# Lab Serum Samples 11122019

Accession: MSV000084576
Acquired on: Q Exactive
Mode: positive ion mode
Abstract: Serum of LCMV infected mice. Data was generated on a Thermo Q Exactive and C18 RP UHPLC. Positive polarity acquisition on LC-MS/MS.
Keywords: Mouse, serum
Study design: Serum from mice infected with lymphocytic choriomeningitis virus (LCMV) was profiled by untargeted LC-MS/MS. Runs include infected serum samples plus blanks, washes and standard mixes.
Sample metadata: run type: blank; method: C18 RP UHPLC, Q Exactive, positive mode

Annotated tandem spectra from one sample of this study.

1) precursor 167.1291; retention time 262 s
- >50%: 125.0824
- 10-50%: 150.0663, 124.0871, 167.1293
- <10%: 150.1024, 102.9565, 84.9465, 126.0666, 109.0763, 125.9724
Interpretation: Ion formula C8H15N4+; adduct and structure open. Estimated probability 0.97.
Assigned peaks: 167.1293: C8H15N4+ (precursor); 150.1024: C8H12N3+ (NH3 lost); 125.0824: C5H9N4+ (C3H6 lost); 124.0871: C6H10N3+ (C2H5N lost); 109.0763: C6H9N2+ (C2H6N2 lost)

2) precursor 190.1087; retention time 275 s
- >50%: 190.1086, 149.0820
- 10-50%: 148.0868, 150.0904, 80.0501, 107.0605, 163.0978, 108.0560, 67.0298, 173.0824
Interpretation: Ion formula C9H12N5+; adduct and structure open. Estimated probability 0.97.
Assigned peaks: 190.1086: C9H12N5+ (precursor); 173.0824: C9H9N4+ (NH3 lost); 163.0978: C8H11N4+ (HCN lost); 150.0904: C7H10N4+•; 149.0820: C7H9N4+ (C2H3N lost); 148.0868: C8H10N3+ (CH2N2 lost); 108.0560: C5H6N3+ (C4H6N2 lost); 107.0605: C6H7N2+ (C3H5N3 lost); 80.0501: C5H6N+; 67.0298: C3H3N2+

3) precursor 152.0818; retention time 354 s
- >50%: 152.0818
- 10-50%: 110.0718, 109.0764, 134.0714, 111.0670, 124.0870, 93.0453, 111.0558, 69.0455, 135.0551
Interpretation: Ion formula C7H10N3O+; adduct and structure open. Estimated probability 1.00.
Assigned peaks: 152.0818: C7H10N3O+ (precursor); 135.0551: C7H7N2O+ (NH3 lost); 134.0714: C7H8N3+ (H2O lost); 124.0870: C6H10N3+ (CO lost); 111.0558: C5H7N2O+ (C2H3N lost); 110.0718: C5H8N3+ (C2H2O lost); 109.0764: C6H9N2+ (HNCO lost); 93.0453: C5H5N2+ (C2H5NO lost); 69.0455: C3H5N2+ (C4H5NO lost)

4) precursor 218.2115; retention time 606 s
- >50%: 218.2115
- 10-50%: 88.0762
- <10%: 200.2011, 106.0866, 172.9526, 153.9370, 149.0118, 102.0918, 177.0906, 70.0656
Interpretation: Ion formula C12H28NO2+; adduct and structure open. Likely class: Fatty Acyls. Estimated probability 1.00.
Assigned peaks: 218.2115: C12H28NO2+ (precursor); 200.2011: C12H26NO+ (H2O lost)

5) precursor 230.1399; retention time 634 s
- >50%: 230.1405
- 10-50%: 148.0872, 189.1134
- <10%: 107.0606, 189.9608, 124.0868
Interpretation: Ion formula C12H16N5+; adduct and structure open. Estimated probability 0.93.
Assigned peaks: 230.1405: C12H16N5+ (precursor); 189.1134: C10H13N4+ (C2H3N lost); 148.0872: C8H10N3+ (C4H6N2 lost); 124.0868: C6H10N3+; 107.0606: C6H7N2+

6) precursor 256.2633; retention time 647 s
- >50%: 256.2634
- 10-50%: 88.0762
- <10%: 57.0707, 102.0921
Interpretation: C16H34NO+; most likely C16H33NO as [M+H]+. No structure assigned. Estimated probability 0.98.
Structure candidates for C16H33NO [M+H]+, most likely first: Palmitamide, CCCCCCCCCCCCCCCC(N)=O (0.26); 4-Dodecylmorpholine, CCCCCCCCCCCCN1CCOCC1 (0.04); other (0.70)
Assigned peaks: 256.2634: C16H34NO+ (precursor); 102.0921: C5H12NO+; 88.0762: C4H10NO+; 57.0707: C4H9+

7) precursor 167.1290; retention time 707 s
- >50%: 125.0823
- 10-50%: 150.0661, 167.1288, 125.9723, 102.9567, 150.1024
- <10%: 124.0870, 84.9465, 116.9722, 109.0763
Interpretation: Ion formula C8H15N4+; adduct and structure open. Estimated probability 0.97.
Assigned peaks: 167.1288: C8H15N4+ (precursor); 150.1024: C8H12N3+ (NH3 lost); 125.0823: C5H9N4+ (C3H6 lost); 124.0870: C6H10N3+ (C2H5N lost); 109.0763: C6H9N2+ (C2H6N2 lost)

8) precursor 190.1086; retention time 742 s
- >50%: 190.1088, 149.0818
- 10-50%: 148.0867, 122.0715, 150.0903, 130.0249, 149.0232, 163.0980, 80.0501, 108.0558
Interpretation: Ion formula C9H12N5+; adduct and structure open. Estimated probability 0.99.
Assigned peaks: 190.1088: C9H12N5+ (precursor); 163.0980: C8H11N4+ (HCN lost); 150.0903: C7H10N4+•; 149.0818: C7H9N4+ (C2H3N lost); 148.0867: C8H10N3+ (CH2N2 lost); 122.0715: C6H8N3+ (C3H4N2 lost); 108.0558: C5H6N3+ (C4H6N2 lost); 80.0501: C5H6N+

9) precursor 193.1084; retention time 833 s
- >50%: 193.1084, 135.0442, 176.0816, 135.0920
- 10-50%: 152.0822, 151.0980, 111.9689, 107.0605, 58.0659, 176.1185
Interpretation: Ion formula C9H13N4O+; adduct and structure open. This ion alone may not settle the call. Estimated probability 0.98.
Assigned peaks: 193.1084: C9H13N4O+ (precursor); 176.0816: C9H10N3O+ (NH3 lost); 152.0822: C7H10N3O+ (C2H3N lost); 151.0980: C7H11N4+ (C2H2O lost); 135.0920: C8H11N2+ (CH2N2O lost); 135.0442: C6H5N3O+•; 107.0605: C6H7N2+ (C3H6N2O lost); 58.0659: C3H8N+

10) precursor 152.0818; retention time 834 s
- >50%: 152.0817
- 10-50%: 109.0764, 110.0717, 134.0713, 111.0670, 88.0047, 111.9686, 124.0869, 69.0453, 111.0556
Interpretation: Ion formula C7H10N3O+; adduct and structure open. Estimated probability 1.00.
Assigned peaks: 152.0817: C7H10N3O+ (precursor); 134.0713: C7H8N3+ (H2O lost); 124.0869: C6H10N3+ (CO lost); 111.0556: C5H7N2O+ (C2H3N lost); 110.0717: C5H8N3+ (C2H2O lost); 109.0764: C6H9N2+ (HNCO lost); 69.0453: C3H5N2+ (C4H5NO lost)
